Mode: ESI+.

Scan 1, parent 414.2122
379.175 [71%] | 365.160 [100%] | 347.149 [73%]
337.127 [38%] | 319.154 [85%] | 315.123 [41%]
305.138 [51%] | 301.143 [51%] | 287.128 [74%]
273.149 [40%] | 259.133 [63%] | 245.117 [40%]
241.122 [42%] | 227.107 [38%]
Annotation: C20H32NO8+; most likely C20H28O8 as [M+NH4]+. No structure assigned. RT 466 s.
Peak formulas, by exact mass: 227.107 = C15H15O2+ | 273.149 = C17H21O3+ | 287.128 = C17H19O4+ | 301.143 = C18H21O4+ | 315.123 = C18H19O5+ | 319.154 = C18H23O5+ | 347.149 = C19H23O6+ | 365.160 = C19H25O7+ | 379.175 = C20H27O7+

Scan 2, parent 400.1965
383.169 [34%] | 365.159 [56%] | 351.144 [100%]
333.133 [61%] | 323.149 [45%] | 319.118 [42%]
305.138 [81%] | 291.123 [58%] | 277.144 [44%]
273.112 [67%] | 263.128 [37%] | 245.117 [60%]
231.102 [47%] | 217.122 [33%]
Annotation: C19H30NO8+; most likely C19H26O8 as [M+NH4]+. No structure assigned. RT 467 s.
Peak formulas, by exact mass: 263.128 = C15H19O4+ | 273.112 = C16H17O4+ | 277.144 = C16H21O4+ | 291.123 = C16H19O5+ | 305.138 = C17H21O5+ | 319.118 = C17H19O6+ | 323.149 = C17H23O6+ | 333.133 = C18H21O6+ | 351.144 = C18H23O7+

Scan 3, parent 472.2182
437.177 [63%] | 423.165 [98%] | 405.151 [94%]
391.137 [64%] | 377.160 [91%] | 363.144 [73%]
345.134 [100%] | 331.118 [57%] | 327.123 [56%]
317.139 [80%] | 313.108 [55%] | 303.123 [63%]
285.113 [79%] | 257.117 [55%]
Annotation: C22H34NO10+; most likely C22H30O10 as [M+NH4]+. No structure assigned. RT 467 s.
Peak formulas, by exact mass: 257.117 = C16H17O3+ | 327.123 = C19H19O5+ | 345.134 = C19H21O6+ | 363.144 = C19H23O7+ | 377.160 = C20H25O7+

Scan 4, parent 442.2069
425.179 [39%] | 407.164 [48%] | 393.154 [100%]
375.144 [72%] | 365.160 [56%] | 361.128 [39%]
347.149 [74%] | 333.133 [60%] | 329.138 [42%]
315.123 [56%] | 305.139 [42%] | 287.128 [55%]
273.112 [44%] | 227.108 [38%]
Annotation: C21H32NO9+; most likely C21H28O9 as [M+NH4]+. No structure assigned. RT 467 s.
Peak formulas, by exact mass: 227.108 = C15H15O2+ | 305.139 = C17H21O5+ | 315.123 = C18H19O5+ | 329.138 = C19H21O5+ | 333.133 = C18H21O6+ | 347.149 = C19H23O6+ | 365.160 = C19H25O7+ | 375.144 = C20H23O7+ | 393.154 = C20H25O8+

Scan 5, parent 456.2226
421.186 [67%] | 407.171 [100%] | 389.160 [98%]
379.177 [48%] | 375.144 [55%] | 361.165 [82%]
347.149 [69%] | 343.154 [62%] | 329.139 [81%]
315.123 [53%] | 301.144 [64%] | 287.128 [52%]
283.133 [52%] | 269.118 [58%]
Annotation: C22H34NO9+; most likely C22H30O9 as [M+NH4]+. No structure assigned. RT 468 s.
Peak formulas, by exact mass: 329.139 = C19H21O5+ | 343.154 = C20H23O5+ | 347.149 = C19H23O6+ | 361.165 = C20H25O6+ | 379.177 = C20H27O7+ | 389.160 = C21H25O7+ | 407.171 = C21H27O8+ | 421.186 = C22H29O8+

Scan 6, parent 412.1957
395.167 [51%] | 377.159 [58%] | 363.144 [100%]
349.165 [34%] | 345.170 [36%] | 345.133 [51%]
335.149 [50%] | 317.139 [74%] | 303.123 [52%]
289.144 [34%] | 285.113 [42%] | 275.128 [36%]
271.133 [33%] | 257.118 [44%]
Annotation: C20H30NO8+; most likely C20H26O8 as [M+NH4]+. No structure assigned. RT 470 s.
Peak formulas, by exact mass: 271.133 = C17H19O3+ | 275.128 = C16H19O4+ | 285.113 = C17H17O4+ | 289.144 = C17H21O4+ | 303.123 = C17H19O5+ | 317.139 = C18H21O5+ | 335.149 = C18H23O6+ | 345.133 = C19H21O6+ | 349.165 = C19H25O6+ | 363.144 = C19H23O7+

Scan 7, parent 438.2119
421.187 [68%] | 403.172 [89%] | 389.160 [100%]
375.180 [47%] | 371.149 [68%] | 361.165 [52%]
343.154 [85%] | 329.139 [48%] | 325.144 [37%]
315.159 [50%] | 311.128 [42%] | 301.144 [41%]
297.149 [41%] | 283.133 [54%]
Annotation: Composition C22H32NO8+; not identified further. RT 470 s.
Peak formulas, by exact mass: 297.149 = C19H21O3+ | 301.144 = C18H21O4+ | 311.128 = C19H19O4+ | 315.159 = C19H23O4+ | 325.144 = C20H21O4+ | 329.139 = C19H21O5+ | 343.154 = C20H23O5+ | 361.165 = C20H25O6+ | 371.149 = C21H23O6+ | 375.180 = C21H27O6+ | 389.160 = C21H25O7+ | 421.187 = C22H29O8+

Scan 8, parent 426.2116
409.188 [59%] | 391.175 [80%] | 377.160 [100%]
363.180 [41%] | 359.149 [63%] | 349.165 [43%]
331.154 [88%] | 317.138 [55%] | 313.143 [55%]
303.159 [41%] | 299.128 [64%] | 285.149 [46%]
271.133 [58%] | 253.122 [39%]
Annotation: C21H32NO8+; most likely C21H28O8 as [M+NH4]+. No structure assigned. RT 471 s.
Peak formulas, by exact mass: 285.149 = C18H21O3+ | 299.128 = C18H19O4+ | 303.159 = C18H23O4+ | 313.143 = C19H21O4+ | 317.138 = C18H21O5+ | 331.154 = C19H23O5+ | 349.165 = C19H25O6+ | 363.180 = C20H27O6+ | 377.160 = C20H25O7+ | 409.188 = C21H29O8+

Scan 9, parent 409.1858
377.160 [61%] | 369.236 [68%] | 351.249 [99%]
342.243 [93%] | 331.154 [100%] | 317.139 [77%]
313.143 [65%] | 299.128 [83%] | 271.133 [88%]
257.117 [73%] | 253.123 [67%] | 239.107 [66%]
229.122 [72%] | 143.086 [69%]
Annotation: C21H29O8+; most likely C21H28O8 as [M+H]+. No structure assigned. RT 472 s.
Peak formulas, by exact mass: 143.086 = C11H11+ | 229.122 = C15H17O2+ | 257.117 = C16H17O3+ | 271.133 = C17H19O3+ | 299.128 = C18H19O4+ | 313.143 = C19H21O4+ | 317.139 = C18H21O5+ | 331.154 = C19H23O5+ | 377.160 = C20H25O7+

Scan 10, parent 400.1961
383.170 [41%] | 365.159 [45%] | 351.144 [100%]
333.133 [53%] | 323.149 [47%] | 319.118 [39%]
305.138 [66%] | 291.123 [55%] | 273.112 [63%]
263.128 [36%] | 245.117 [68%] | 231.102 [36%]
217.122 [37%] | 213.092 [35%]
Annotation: C19H30NO8+; most likely C19H26O8 as [M+NH4]+. No structure assigned. RT 474 s.
Peak formulas, by exact mass: 213.092 = C14H13O2+ | 217.122 = C14H17O2+ | 263.128 = C15H19O4+ | 273.112 = C16H17O4+ | 291.123 = C16H19O5+ | 305.138 = C17H21O5+ | 319.118 = C17H19O6+ | 323.149 = C17H23O6+ | 333.133 = C18H21O6+ | 351.144 = C18H23O7+

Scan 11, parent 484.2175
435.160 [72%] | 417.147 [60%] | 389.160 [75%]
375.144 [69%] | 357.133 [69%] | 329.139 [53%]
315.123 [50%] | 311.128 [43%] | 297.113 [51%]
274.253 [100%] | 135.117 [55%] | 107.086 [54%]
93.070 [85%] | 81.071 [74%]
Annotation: Composition C23H34NO10+; not identified further. RT 476 s.
Peak formulas, by exact mass: 81.071 = C6H9+ | 93.070 = C7H9+ | 107.086 = C8H11+ | 135.117 = C10H15+ | 274.253 = C19H32N+ | 357.133 = C20H21O6+ | 375.144 = C20H23O7+ | 389.160 = C21H25O7+

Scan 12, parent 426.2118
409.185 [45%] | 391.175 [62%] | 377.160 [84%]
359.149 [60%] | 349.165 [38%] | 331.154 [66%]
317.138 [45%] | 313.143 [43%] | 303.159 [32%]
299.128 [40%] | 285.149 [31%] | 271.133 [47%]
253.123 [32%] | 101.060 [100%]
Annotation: C21H32NO8+; most likely C21H28O8 as [M+NH4]+. No structure assigned. RT 477 s.
Peak formulas, by exact mass: 101.060 = C5H9O2+ | 285.149 = C18H21O3+ | 299.128 = C18H19O4+ | 303.159 = C18H23O4+ | 313.143 = C19H21O4+ | 317.138 = C18H21O5+ | 331.154 = C19H23O5+ | 349.165 = C19H25O6+ | 359.149 = C20H23O6+ | 377.160 = C20H25O7+

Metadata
Source given for the study: environmental samples
Instrument: Q Exactive
Preparation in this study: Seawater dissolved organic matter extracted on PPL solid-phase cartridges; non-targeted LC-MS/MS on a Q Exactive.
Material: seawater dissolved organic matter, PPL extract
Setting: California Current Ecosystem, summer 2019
Extract: PPL solid-phase extraction
Dataset: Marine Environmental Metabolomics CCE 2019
